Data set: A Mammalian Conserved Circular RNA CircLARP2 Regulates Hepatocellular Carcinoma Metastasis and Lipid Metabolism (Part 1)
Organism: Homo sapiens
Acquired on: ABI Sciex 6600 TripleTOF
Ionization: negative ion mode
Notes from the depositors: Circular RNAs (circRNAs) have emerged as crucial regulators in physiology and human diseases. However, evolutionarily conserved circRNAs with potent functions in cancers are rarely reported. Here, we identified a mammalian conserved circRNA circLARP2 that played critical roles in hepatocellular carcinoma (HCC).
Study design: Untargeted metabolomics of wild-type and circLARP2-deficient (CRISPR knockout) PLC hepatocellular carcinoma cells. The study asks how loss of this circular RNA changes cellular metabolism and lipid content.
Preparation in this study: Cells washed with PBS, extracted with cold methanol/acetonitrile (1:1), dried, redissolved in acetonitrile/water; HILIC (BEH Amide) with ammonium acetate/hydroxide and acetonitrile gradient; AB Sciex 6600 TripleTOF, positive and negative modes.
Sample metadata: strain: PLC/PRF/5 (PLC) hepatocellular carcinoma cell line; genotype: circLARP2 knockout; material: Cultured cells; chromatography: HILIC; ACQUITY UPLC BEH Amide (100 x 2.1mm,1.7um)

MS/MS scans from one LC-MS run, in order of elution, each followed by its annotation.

{"title": 3066, "charge_state": "1-", "parent_mz": 155.0466, "rt_sec": 231, "mz_values": [42.0000, 111.0214, 40.0214, 67.0315, 68.0176, 59.0151, 41.0042, 41.0159, 65.0164, 66.0013, 109.0389], "intensity_values": [999, 619, 98, 73, 73, 49, 24, 24, 24, 24, 24], "ann": ["CNO-", "C4H3N2O2- (C2H4O lost)", "", "C3H3N2- (C3H4O3 lost)", "", "C2H3O2- (C4H4N2O lost)", "", "", "", "", ""]}
-> Tentative composition C6H7N2O3-.

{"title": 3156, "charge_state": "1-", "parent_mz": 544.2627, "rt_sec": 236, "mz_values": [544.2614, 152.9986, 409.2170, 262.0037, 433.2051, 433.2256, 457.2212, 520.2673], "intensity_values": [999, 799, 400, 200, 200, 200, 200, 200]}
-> Ion formula C24H44NNaO9P-; adduct and structure open. Class: Glycerophospholipids. This ion alone may not settle the call.

{"title": 3190, "charge_state": "1-", "parent_mz": 233.0599, "rt_sec": 238, "mz_values": [74.0248, 113.0725, 72.0446, 98.0602, 99.0562, 100.0038, 187.0685, 56.0483, 70.0314, 41.9973, 57.0319, 59.0163, 111.0541, 114.0563, 42.0337, 56.0167, 56.0525, 58.0242, 69.0343, 80.0533, 84.0483, 96.0461, 100.0123, 109.0391, 111.0615, 123.0477, 125.0776, 137.0772, 178.8526, 196.8839, 199.0765], "intensity_values": [999, 315, 99, 79, 79, 79, 79, 59, 59, 40, 40, 40, 40, 40, 20, 20, 20, 20, 20, 20, 20, 20, 20, 20, 20, 20, 20, 20, 20, 20, 20], "ann": ["C2H4NO2-", "C5H9N2O-", "C3H6NO-", "C5H8NO-", "C4H7N2O-", "C3H2NO3-", "", "", "C3H4NO-", "", "", "", "", "", "", "", "", "", "", "", "", "", "", "", "", "", "", "", "", "", ""]}
-> C8H13N2O4S-; most likely C8H14N2O4S as [M-H]-. No structure assigned. Class: Carboxylic acids and derivatives.

{"title": 3213, "charge_state": "1-", "parent_mz": 220.0652, "rt_sec": 239, "mz_values": [91.0225, 89.0069, 84.0458, 57.0362], "intensity_values": [999, 274, 52, 15], "ann": ["C3H7OS-", "C3H5OS-", "C4H6NO-", ""]}
-> C8H14NO4S-; most likely C8H15NO4S as [M-H]-. No structure assigned. Class: Carboxylic acids and derivatives.
Ranked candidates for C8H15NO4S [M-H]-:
  N-Acetyl-S- (3-hydroxypropyl)-cysteine, CC(=O)NC(CSCCCO)C(=O)O 45%
  N-Acetyl-S-(2-hydroxypropyl)-cysteine, CC(=O)NC(CSCC(C)O)C(=O)O 19%
  something else 36%

{"title": 3286, "charge_state": "1-", "parent_mz": 526.1644, "rt_sec": 243, "mz_values": [192.0538, 236.0380, 74.0078, 289.1155, 526.1645, 158.0626, 255.1168, 208.0432, 245.1260, 127.0876, 117.9974, 229.1358, 286.1486, 350.1458, 90.0011, 174.0556, 215.0839, 232.1040, 193.0638, 237.0386, 307.1176, 333.0919, 408.1201, 74.0296, 128.0573, 130.0671, 144.1024, 160.0047, 168.1084, 171.0746, 193.0501, 193.0696, 215.0488, 232.1190, 246.1324, 255.0921], "intensity_values": [999, 779, 375, 223, 179, 143, 136, 128, 125, 102, 97, 72, 72, 72, 44, 44, 44, 44, 29, 29, 29, 29, 29, 29, 15, 15, 15, 15, 15, 15, 15, 15, 15, 15, 15, 15], "ann": ["", "C11H10NO3S-", "C2H4NS-", "", "precursor", "C10H8NO-", "", "C10H10NO2S-", "", "C6H11N2O-", "C3H4NO2S-", "", "", "", "C2H4NOS-", "C10H8NO2-", "", "", "", "", "", "", "", "", "", "", "", "", "", "", "", "", "", "", "", ""]}
-> Ion formula C26H28N3O7S-; adduct and structure open. Class: Peptidomimetics.
